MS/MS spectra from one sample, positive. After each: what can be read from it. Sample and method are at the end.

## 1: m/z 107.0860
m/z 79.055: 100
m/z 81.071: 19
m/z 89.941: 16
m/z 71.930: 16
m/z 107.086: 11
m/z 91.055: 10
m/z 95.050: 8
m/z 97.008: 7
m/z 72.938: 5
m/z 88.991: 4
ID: Ion formula C8H11+; adduct and structure open. May be an in-source fragment. Confidence 0.98. Eluted at 3.0 min.
Peaks: 79.055 C6H7+ (C2H4 lost); 81.071 C6H9+ (C2H2 lost); 91.055 C7H7+ (CH4 lost); 107.086 precursor

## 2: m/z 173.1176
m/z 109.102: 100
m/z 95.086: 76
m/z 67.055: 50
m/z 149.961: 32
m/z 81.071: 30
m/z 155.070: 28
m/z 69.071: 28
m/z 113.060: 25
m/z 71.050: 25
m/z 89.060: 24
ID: Ion formula C9H17O3+; adduct and structure open. Confidence 1.00. Eluted at 2.8 min.
Peaks: 67.055 C5H7+ (C4H10O3 lost); 69.071 C5H9+ (C4H8O3 lost); 71.050 C4H7O+ (C5H10O2 lost); 81.071 C6H9+ (C3H8O3 lost); 89.060 C4H9O2+ (C5H8O lost); 95.086 C7H11+ (C2H6O3 lost); 109.102 C8H13+ (CH2O2 + H2O lost); 113.060 C6H9O2+ (C3H8O lost)

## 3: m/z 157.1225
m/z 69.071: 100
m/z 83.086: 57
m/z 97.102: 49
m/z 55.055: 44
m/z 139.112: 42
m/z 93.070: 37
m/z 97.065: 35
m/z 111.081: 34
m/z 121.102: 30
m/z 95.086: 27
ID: Likely formula C9H16O2 ([M+H]+, ion C9H17O2+). Confidence 0.96. Eluted at 2.7 min.
Chance of each structure for C9H16O2 [M+H]+: Hept-trans-2-en-1-yl acetate, CCCCC=CCOC(C)=O (5%); hex-2-en-1-yl propanoate, CCCC=CCOC(=O)CC (5%); Delta-nonalactone, CCCCC1CCCC(=O)O1 (4%); Allyl hexanoate, C=CCOC(=O)CCCCC (3%); none of these (83%)
Peaks: 55.055 C4H7+ (C5H10O2 lost); 69.071 C5H9+ (C4H8O2 lost); 83.086 C6H11+ (C3H6O2 lost); 93.070 C7H9+ (C2H8O2 lost); 95.086 C7H11+ (C2H6O2 lost); 97.065 C6H9O+ (C3H8O lost); 97.102 C7H13+ (C2H4O2 lost); 111.081 C7H11O+ (C2H6O lost); 121.102 C9H13+ (2 H2O lost); 139.112 C9H15O+ (H2O lost)

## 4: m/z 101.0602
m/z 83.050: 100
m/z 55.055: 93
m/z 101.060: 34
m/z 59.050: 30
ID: Ion formula C5H9O2+; adduct and structure open. Likely class: Lactones. May be an in-source fragment. Confidence 1.00. Eluted at 3.0 min.
Peaks: 55.055 C4H7+ (CH2O2 lost); 59.050 C3H7O+ (C2H2O lost); 83.050 C5H7O+ (H2O lost); 101.060 precursor

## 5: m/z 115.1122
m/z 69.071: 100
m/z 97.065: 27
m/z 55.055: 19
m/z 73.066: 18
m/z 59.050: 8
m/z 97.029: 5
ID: Likely formula C7H14O ([M+H]+, ion C7H15O+). Confidence 0.94. Eluted at 2.8 min.
Peaks: 55.055 C4H7+ (C3H8O lost); 59.050 C3H7O+ (C4H8 lost); 69.071 C5H9+ (C2H6O lost); 73.066 C4H9O+ (C3H6 lost)

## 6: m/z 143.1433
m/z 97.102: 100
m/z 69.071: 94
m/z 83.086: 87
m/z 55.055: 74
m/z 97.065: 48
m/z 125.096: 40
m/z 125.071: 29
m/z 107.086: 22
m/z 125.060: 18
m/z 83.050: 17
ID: Likely formula C9H18O ([M+H]+, ion C9H19O+). Confidence 0.99. Eluted at 2.8 min.
Peaks: 55.055 C4H7+ (C5H12O lost); 69.071 C5H9+ (C4H10O lost); 83.086 C6H11+ (C3H8O lost); 97.102 C7H13+ (C2H6O lost)

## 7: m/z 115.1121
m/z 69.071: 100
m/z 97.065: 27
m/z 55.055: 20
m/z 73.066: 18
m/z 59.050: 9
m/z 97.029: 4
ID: Likely formula C7H14O ([M+H]+, ion C7H15O+). Confidence 0.94. Eluted at 3.1 min.
Peaks: 55.055 C4H7+ (C3H8O lost); 59.050 C3H7O+ (C4H8 lost); 69.071 C5H9+ (C2H6O lost); 73.066 C4H9O+ (C3H6 lost)

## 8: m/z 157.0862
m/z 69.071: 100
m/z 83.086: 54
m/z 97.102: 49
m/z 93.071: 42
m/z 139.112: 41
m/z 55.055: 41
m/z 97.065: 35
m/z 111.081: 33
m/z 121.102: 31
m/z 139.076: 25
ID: Ion formula C8H13O3+; adduct and structure open. Confidence 0.99. Eluted at 2.9 min.
Peaks: 55.055 C4H7+ (C4H6O3 lost); 69.071 C5H9+ (C3H4O3 lost); 83.086 C6H11+ (C2H2O3 lost); 93.071 C7H9+ (CH2O2 + H2O lost); 97.065 C6H9O+ (C2H4O2 lost); 111.081 C7H11O+ (CH2O2 lost); 139.076 C8H11O2+ (H2O lost)

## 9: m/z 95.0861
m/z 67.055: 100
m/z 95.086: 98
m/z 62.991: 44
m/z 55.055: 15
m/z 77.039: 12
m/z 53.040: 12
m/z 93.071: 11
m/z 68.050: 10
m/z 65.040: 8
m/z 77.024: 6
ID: Ion formula C7H11+; adduct and structure open. Confidence 1.00. Eluted at 2.8 min.
Peaks: 53.040 C4H5+ (C3H6 lost); 55.055 C4H7+ (C3H4 lost); 65.040 C5H5+ (C2H6 lost); 67.055 C5H7+ (C2H4 lost); 95.086 precursor

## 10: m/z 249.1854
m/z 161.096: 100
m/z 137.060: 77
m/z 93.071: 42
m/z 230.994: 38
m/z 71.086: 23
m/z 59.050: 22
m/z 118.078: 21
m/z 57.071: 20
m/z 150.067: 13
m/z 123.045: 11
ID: Likely formula C16H24O2 ([M+H]+, ion C16H25O2+). Confidence 0.95. Eluted at 2.8 min.
Peaks: 57.071 C4H9+ (C12H16O2 lost); 59.050 C3H7O+ (C13H18O lost); 71.086 C5H11+ (C11H14O2 lost); 93.071 C7H9+ (C9H16O2 lost); 118.078 C9H10+•; 123.045 C7H7O2+ (C9H18 lost); 137.060 C8H9O2+ (C8H16 lost); 161.096 C11H13O+ (C5H12O lost)

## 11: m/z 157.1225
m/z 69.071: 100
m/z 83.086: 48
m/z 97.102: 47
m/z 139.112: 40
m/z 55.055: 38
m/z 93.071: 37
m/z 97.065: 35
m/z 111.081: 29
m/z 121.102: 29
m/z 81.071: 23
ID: Likely formula C9H16O2 ([M+H]+, ion C9H17O2+). Confidence 0.95. Eluted at 3.0 min.
Chance of each structure for C9H16O2 [M+H]+: Hept-trans-2-en-1-yl acetate, CCCCC=CCOC(C)=O (5%); hex-2-en-1-yl propanoate, CCCC=CCOC(=O)CC (5%); Delta-nonalactone, CCCCC1CCCC(=O)O1 (4%); Allyl hexanoate, C=CCOC(=O)CCCCC (3%); none of these (83%)
Peaks: 55.055 C4H7+ (C5H10O2 lost); 69.071 C5H9+ (C4H8O2 lost); 81.071 C6H9+ (C3H8O2 lost); 83.086 C6H11+ (C3H6O2 lost); 93.071 C7H9+ (C2H8O2 lost); 97.065 C6H9O+ (C3H8O lost); 97.102 C7H13+ (C2H4O2 lost); 111.081 C7H11O+ (C2H6O lost); 121.102 C9H13+ (2 H2O lost); 139.112 C9H15O+ (H2O lost)

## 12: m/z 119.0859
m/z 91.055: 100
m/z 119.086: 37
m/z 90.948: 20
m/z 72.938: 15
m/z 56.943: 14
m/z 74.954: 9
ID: Ion formula C9H11+; adduct and structure open. May be an in-source fragment. Confidence 0.95. Eluted at 2.7 min.
Peaks: 91.055 C7H7+ (C2H4 lost); 119.086 precursor

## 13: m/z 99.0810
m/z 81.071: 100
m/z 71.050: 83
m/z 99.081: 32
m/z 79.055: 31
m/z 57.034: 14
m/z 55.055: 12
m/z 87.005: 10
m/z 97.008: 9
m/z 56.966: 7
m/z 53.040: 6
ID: Ion formula C6H11O+; adduct and structure open. Confidence 0.92. Eluted at 3.1 min.
Peaks: 53.040 C4H5+ (C2H6O lost); 55.055 C4H7+ (C2H4O lost); 57.034 C3H5O+ (C3H6 lost); 71.050 C4H7O+ (C2H4 lost); 81.071 C6H9+ (H2O lost); 99.081 precursor

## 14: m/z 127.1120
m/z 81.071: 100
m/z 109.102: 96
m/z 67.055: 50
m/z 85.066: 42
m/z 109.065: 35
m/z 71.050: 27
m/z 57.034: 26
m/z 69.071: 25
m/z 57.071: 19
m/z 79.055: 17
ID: Likely formula C8H14O ([M+H]+, ion C8H15O+). Confidence 0.88. Eluted at 3.0 min.
Peaks: 57.034 C3H5O+ (C5H10 lost); 57.071 C4H9+ (C4H6O lost); 67.055 C5H7+ (C3H8O lost); 69.071 C5H9+ (C3H6O lost); 71.050 C4H7O+ (C4H8 lost); 79.055 C6H7+ (C2H8O lost); 81.071 C6H9+ (C2H6O lost); 85.066 C5H9O+ (C3H6 lost); 109.102 C8H13+ (H2O lost)

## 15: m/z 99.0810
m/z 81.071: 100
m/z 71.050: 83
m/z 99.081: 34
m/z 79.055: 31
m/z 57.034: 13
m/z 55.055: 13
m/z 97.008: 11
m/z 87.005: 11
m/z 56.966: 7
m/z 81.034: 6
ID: Ion formula C6H11O+; adduct and structure open. Confidence 0.92. Eluted at 2.8 min.
Peaks: 55.055 C4H7+ (C2H4O lost); 57.034 C3H5O+ (C3H6 lost); 71.050 C4H7O+ (C2H4 lost); 81.071 C6H9+ (H2O lost); 99.081 precursor

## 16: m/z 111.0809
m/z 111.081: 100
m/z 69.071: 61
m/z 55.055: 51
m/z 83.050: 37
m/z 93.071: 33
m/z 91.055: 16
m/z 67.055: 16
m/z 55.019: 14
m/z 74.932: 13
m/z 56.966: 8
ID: Ion formula C7H11O+; adduct and structure open. Confidence 1.00. Eluted at 2.8 min.
Peaks: 55.019 C3H3O+ (C4H8 lost); 55.055 C4H7+ (C3H4O lost); 67.055 C5H7+ (C2H4O lost); 69.071 C5H9+ (C2H2O lost); 83.050 C5H7O+ (C2H4 lost); 93.071 C7H9+ (H2O lost); 111.081 precursor

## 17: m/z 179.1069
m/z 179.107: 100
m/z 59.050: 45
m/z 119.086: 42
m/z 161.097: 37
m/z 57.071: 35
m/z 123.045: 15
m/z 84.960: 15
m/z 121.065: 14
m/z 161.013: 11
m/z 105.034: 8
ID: Ion formula C11H15O2+; adduct and structure open. Confidence 1.00. Eluted at 3.1 min.
Peaks: 57.071 C4H9+ (C7H6O2 lost); 59.050 C3H7O+ (C8H8O lost); 105.034 C7H5O+ (C4H10O lost); 119.086 C9H11+ (C2H4O2 lost); 121.065 C8H9O+ (C3H6O lost); 123.045 C7H7O2+ (C4H8 lost); 161.097 C11H13O+ (H2O lost); 179.107 precursor

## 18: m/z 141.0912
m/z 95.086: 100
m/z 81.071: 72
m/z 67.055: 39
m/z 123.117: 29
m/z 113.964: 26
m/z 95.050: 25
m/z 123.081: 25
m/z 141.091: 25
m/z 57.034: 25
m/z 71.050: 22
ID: Likely formula C8H12O2 ([M+H]+, ion C8H13O2+). Confidence 0.81. Eluted at 3.0 min.
Peaks: 57.034 C3H5O+ (C5H8O lost); 67.055 C5H7+ (C3H6O2 lost); 71.050 C4H7O+ (C4H6O lost); 81.071 C6H9+ (C2H4O2 lost); 95.050 C6H7O+ (C2H6O lost); 95.086 C7H11+ (CH2O2 lost); 123.081 C8H11O+ (H2O lost); 141.091 precursor

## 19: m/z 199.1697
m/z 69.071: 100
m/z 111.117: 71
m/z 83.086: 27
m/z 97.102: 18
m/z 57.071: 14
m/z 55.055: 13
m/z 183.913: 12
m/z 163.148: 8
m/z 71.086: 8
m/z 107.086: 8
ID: Ion formula C12H23O2+; adduct and structure open. Confidence 1.00. Eluted at 2.8 min.
Peaks: 55.055 C4H7+ (C8H16O2 lost); 57.071 C4H9+ (C8H14O2 lost); 69.071 C5H9+ (C7H14O2 lost); 71.086 C5H11+ (C7H12O2 lost); 83.086 C6H11+ (C6H12O2 lost); 97.102 C7H13+ (C5H10O2 lost); 107.086 C8H11+ (C4H12O2 lost); 111.117 C8H15+ (C4H8O2 lost); 163.148 C12H19+ (2 H2O lost)

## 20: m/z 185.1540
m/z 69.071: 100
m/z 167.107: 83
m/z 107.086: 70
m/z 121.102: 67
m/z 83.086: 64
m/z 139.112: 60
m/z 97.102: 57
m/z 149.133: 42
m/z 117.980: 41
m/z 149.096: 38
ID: Ion formula C11H21O2+; adduct and structure open. Confidence 0.92. Eluted at 3.1 min.
Peaks: 69.071 C5H9+ (C6H12O2 lost); 83.086 C6H11+ (C5H10O2 lost); 97.102 C7H13+ (C4H8O2 lost); 107.086 C8H11+ (C3H10O2 lost); 121.102 C9H13+ (C2H8O2 lost); 139.112 C9H15O+ (C2H6O lost); 149.133 C11H17+ (2 H2O lost)

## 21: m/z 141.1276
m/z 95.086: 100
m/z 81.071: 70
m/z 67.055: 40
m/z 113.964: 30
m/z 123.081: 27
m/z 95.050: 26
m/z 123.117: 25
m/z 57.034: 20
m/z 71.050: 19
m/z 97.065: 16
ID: Likely formula C9H16O ([M+H]+, ion C9H17O+). Confidence 0.98. Eluted at 2.9 min.
Peaks: 57.034 C3H5O+ (C6H12 lost); 67.055 C5H7+ (C4H10O lost); 71.050 C4H7O+ (C5H10 lost); 81.071 C6H9+ (C3H8O lost); 95.086 C7H11+ (C2H6O lost); 97.065 C6H9O+ (C3H8 lost); 123.117 C9H15+ (H2O lost)

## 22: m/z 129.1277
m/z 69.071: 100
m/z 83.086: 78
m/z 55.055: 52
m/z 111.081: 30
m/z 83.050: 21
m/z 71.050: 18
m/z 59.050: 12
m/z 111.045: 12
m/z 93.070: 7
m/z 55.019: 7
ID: Likely formula C8H16O ([M+H]+, ion C8H17O+). Confidence 0.96. Eluted at 2.8 min.
Chance of each structure for C8H16O [M+H]+: 1-Octen-3-ol, C=CC(O)CCCCC (11%); 3,4-dimethylhexanal, CCC(C)C(C)CC=O (3%); none of these (86%)
Peaks: 55.055 C4H7+ (C4H10O lost); 59.050 C3H7O+ (C5H10 lost); 69.071 C5H9+ (C3H8O lost); 71.050 C4H7O+ (C4H10 lost); 83.086 C6H11+ (C2H6O lost)

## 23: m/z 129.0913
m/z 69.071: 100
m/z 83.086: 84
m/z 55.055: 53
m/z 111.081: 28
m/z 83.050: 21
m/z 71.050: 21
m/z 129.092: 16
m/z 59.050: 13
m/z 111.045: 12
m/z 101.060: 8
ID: Likely formula C7H12O2 ([M+H]+, ion C7H13O2+). Confidence 0.90. Eluted at 2.7 min.
Peaks: 55.055 C4H7+ (C3H6O2 lost); 59.050 C3H7O+ (C4H6O lost); 69.071 C5H9+ (C2H4O2 lost); 71.050 C4H7O+ (C3H6O lost); 83.050 C5H7O+ (C2H6O lost); 83.086 C6H11+ (CH2O2 lost); 101.060 C5H9O2+ (C2H4 lost); 111.081 C7H11O+ (H2O lost); 129.092 precursor

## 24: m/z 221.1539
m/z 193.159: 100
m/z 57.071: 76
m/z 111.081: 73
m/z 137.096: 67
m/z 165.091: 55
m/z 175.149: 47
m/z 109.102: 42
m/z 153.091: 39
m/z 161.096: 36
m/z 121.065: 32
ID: Ion formula C14H21O2+; adduct and structure open. Confidence 1.00. Eluted at 3.0 min.
Peaks: 57.071 C4H9+ (C10H12O2 lost); 109.102 C8H13+ (C6H8O2 lost); 111.081 C7H11O+ (C7H10O lost); 121.065 C8H9O+ (C6H12O lost); 137.096 C9H13O+ (C5H8O lost); 153.091 C9H13O2+ (C5H8 lost); 161.096 C11H13O+ (C3H8O lost); 165.091 C10H13O2+ (C4H8 lost); 175.149 C13H19+ (CH2O2 lost); 193.159 C13H21O+ (CO lost)

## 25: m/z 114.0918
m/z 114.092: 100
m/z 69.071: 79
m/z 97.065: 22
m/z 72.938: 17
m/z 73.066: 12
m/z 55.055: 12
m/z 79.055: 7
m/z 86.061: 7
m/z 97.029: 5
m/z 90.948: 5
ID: Ion formula C6H12NO+; adduct and structure open. Confidence 1.00. Eluted at 2.9 min.
Peaks: 55.055 C4H7+ (C2H5NO lost); 69.071 C5H9+ (CH3NO lost); 73.066 C4H9O+ (C2H3N lost); 79.055 C6H7+ (H2O + NH3 lost); 86.061 C4H8NO+ (C2H4 lost); 97.065 C6H9O+ (NH3 lost); 114.092 precursor

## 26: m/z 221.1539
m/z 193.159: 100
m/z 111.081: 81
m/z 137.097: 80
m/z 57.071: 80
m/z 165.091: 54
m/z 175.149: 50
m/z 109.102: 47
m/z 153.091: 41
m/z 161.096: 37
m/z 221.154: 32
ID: Ion formula C14H21O2+; adduct and structure open. Confidence 1.00. Eluted at 2.7 min.
Peaks: 57.071 C4H9+ (C10H12O2 lost); 109.102 C8H13+ (C6H8O2 lost); 111.081 C7H11O+ (C7H10O lost); 137.097 C9H13O+ (C5H8O lost); 153.091 C9H13O2+ (C5H8 lost); 161.096 C11H13O+ (C3H8O lost); 165.091 C10H13O2+ (C4H8 lost); 175.149 C13H19+ (CH2O2 lost); 193.159 C13H21O+ (CO lost); 221.154 precursor

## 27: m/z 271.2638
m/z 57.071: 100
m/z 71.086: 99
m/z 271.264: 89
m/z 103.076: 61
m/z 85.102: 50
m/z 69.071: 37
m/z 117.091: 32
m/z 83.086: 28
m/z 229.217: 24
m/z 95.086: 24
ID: Likely formula C17H34O2 ([M+H]+, ion C17H35O2+). Confidence 0.98. Eluted at 3.0 min.
Chance of each structure for C17H34O2 [M+H]+: Methyl hexadecanoate, CCCCCCCCCCCCCCCC(=O)OC (38%); none of these (62%)
Peaks: 57.071 C4H9+; 69.071 C5H9+; 71.086 C5H11+; 83.086 C6H11+ (C11H24O2 lost); 85.102 C6H13+ (C11H22O2 lost); 95.086 C7H11+ (C10H24O2 lost); 103.076 C5H11O2+ (C12H24 lost); 117.091 C6H13O2+ (C11H22 lost); 229.217 C14H29O2+ (C3H6 lost); 271.264 precursor

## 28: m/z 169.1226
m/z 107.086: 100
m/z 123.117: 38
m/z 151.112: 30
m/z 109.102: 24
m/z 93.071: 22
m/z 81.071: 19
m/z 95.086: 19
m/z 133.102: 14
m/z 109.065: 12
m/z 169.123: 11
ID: Likely formula C10H16O2 ([M+H]+, ion C10H17O2+). Confidence 0.98. Eluted at 3.0 min.
Peaks: 81.071 C6H9+ (C4H8O2 lost); 93.071 C7H9+ (C3H8O2 lost); 95.086 C7H11+ (C3H6O2 lost); 107.086 C8H11+ (C2H6O2 lost); 109.065 C7H9O+ (C3H8O lost); 109.102 C8H13+ (C2H4O2 lost); 123.117 C9H15+ (CH2O2 lost); 133.102 C10H13+ (2 H2O lost); 151.112 C10H15O+ (H2O lost); 169.123 precursor

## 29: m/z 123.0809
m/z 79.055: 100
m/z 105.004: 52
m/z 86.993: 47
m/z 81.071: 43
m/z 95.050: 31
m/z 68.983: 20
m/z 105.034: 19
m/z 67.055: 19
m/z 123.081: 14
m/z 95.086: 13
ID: Likely formula C8H10O ([M+H]+, ion C8H11O+). Confidence 0.98. Eluted at 3.1 min.
Chance of each structure for C8H10O [M+H]+: 1-Phenylethanol, CC(O)c1ccccc1 (6%); 4-Ethylphenol, CCc1ccc(O)cc1 (4%); none of these (90%)
Peaks: 67.055 C5H7+ (C3H4O lost); 79.055 C6H7+ (C2H4O lost); 81.071 C6H9+ (C2H2O lost); 95.050 C6H7O+ (C2H4 lost); 95.086 C7H11+ (CO lost); 123.081 precursor

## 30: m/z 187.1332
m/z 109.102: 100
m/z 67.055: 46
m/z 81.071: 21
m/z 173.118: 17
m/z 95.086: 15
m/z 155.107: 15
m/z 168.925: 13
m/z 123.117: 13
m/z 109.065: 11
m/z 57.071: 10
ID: Ion formula C10H19O3+; adduct and structure open. Confidence 1.00. Eluted at 2.9 min.
Peaks: 57.071 C4H9+ (C6H10O3 lost); 67.055 C5H7+ (C5H12O3 lost); 81.071 C6H9+ (C4H10O3 lost); 95.086 C7H11+ (C3H8O3 lost); 109.065 C7H9O+ (C3H10O2 lost); 109.102 C8H13+ (C2H6O3 lost); 123.117 C9H15+ (CH2O2 + H2O lost); 155.107 C9H15O2+ (CH4O lost); 173.118 C9H17O3+ (CH2 lost)

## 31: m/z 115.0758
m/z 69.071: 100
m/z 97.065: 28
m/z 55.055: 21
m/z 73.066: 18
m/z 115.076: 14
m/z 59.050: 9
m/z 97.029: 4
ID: Likely formula C6H10O2 ([M+H]+, ion C6H11O2+). Confidence 0.99. Eluted at 3.0 min.
Peaks: 55.055 C4H7+ (C2H4O2 lost); 59.050 C3H7O+ (C3H4O lost); 69.071 C5H9+ (CH2O2 lost); 73.066 C4H9O+ (C2H2O lost); 97.065 C6H9O+ (H2O lost); 115.076 precursor

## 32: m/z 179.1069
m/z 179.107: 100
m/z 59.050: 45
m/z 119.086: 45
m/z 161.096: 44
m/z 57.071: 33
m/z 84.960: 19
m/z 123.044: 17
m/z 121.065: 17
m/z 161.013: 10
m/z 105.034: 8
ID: Ion formula C11H15O2+; adduct and structure open. Confidence 1.00. Eluted at 2.8 min.
Peaks: 57.071 C4H9+ (C7H6O2 lost); 59.050 C3H7O+ (C8H8O lost); 105.034 C7H5O+ (C4H10O lost); 119.086 C9H11+ (C2H4O2 lost); 121.065 C8H9O+ (C3H6O lost); 123.044 C7H7O2+ (C4H8 lost); 161.096 C11H13O+ (H2O lost); 179.107 precursor

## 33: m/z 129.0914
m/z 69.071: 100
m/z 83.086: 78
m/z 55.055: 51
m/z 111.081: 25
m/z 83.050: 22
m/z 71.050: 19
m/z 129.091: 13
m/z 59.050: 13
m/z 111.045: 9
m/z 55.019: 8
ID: Likely formula C7H12O2 ([M+H]+, ion C7H13O2+). Confidence 0.90. Eluted at 3.0 min.
Peaks: 55.019 C3H3O+ (C4H10O lost); 55.055 C4H7+ (C3H6O2 lost); 59.050 C3H7O+ (C4H6O lost); 69.071 C5H9+ (C2H4O2 lost); 71.050 C4H7O+ (C3H6O lost); 83.050 C5H7O+ (C2H6O lost); 83.086 C6H11+ (CH2O2 lost); 111.081 C7H11O+ (H2O lost); 129.091 precursor

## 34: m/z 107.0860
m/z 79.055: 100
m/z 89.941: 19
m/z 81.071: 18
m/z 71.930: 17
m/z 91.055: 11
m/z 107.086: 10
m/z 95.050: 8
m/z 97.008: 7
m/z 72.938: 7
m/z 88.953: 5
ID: Ion formula C8H11+; adduct and structure open. May be an in-source fragment. Confidence 0.98. Eluted at 2.8 min.
Peaks: 79.055 C6H7+ (C2H4 lost); 81.071 C6H9+ (C2H2 lost); 91.055 C7H7+ (CH4 lost); 107.086 precursor

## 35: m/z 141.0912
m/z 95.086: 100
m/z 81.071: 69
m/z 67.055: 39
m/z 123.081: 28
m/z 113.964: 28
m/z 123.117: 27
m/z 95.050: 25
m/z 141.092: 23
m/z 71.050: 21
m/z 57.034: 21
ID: Likely formula C8H12O2 ([M+H]+, ion C8H13O2+). Confidence 0.82. Eluted at 2.8 min.
Peaks: 57.034 C3H5O+ (C5H8O lost); 67.055 C5H7+ (C3H6O2 lost); 71.050 C4H7O+ (C4H6O lost); 81.071 C6H9+ (C2H4O2 lost); 95.050 C6H7O+ (C2H6O lost); 95.086 C7H11+ (CH2O2 lost); 123.081 C8H11O+ (H2O lost); 141.092 precursor

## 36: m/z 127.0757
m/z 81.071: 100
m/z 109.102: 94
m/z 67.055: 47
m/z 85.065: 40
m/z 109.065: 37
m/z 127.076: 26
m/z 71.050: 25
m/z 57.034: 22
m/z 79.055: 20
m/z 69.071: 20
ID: Ion formula C7H11O2+; adduct and structure open. Confidence 1.00. Eluted at 3.0 min.
Peaks: 57.034 C3H5O+ (C4H6O lost); 67.055 C5H7+ (C2H4O2 lost); 69.071 C5H9+ (C2H2O2 lost); 71.050 C4H7O+ (C3H4O lost); 79.055 C6H7+ (CH4O2 lost); 81.071 C6H9+ (CH2O2 lost); 85.065 C5H9O+ (C2H2O lost); 109.065 C7H9O+ (H2O lost); 127.076 precursor

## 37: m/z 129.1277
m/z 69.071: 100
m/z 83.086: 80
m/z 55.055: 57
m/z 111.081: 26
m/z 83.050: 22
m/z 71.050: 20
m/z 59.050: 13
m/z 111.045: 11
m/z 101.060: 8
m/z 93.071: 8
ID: Likely formula C8H16O ([M+H]+, ion C8H17O+). Confidence 0.96. Eluted at 3.1 min.
Chance of each structure for C8H16O [M+H]+: 1-Octen-3-ol, C=CC(O)CCCCC (11%); 3,4-dimethylhexanal, CCC(C)C(C)CC=O (3%); none of these (86%)
Peaks: 55.055 C4H7+ (C4H10O lost); 59.050 C3H7O+ (C5H10 lost); 69.071 C5H9+ (C3H8O lost); 71.050 C4H7O+ (C4H10 lost); 83.086 C6H11+ (C2H6O lost)

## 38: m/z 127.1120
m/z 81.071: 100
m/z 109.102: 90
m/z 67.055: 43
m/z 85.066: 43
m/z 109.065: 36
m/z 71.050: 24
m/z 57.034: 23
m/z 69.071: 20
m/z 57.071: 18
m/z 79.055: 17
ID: Likely formula C8H14O ([M+H]+, ion C8H15O+). Confidence 0.88. Eluted at 2.8 min.
Peaks: 57.034 C3H5O+ (C5H10 lost); 57.071 C4H9+ (C4H6O lost); 67.055 C5H7+ (C3H8O lost); 69.071 C5H9+ (C3H6O lost); 71.050 C4H7O+ (C4H8 lost); 79.055 C6H7+ (C2H8O lost); 81.071 C6H9+ (C2H6O lost); 85.066 C5H9O+ (C3H6 lost); 109.102 C8H13+ (H2O lost)

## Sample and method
Source given for the study: C57BL/6
Instrument: Q-Exactive
Study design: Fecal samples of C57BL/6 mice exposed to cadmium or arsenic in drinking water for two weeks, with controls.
Method: nanoLC Q-Exactive positive DDA
Dataset: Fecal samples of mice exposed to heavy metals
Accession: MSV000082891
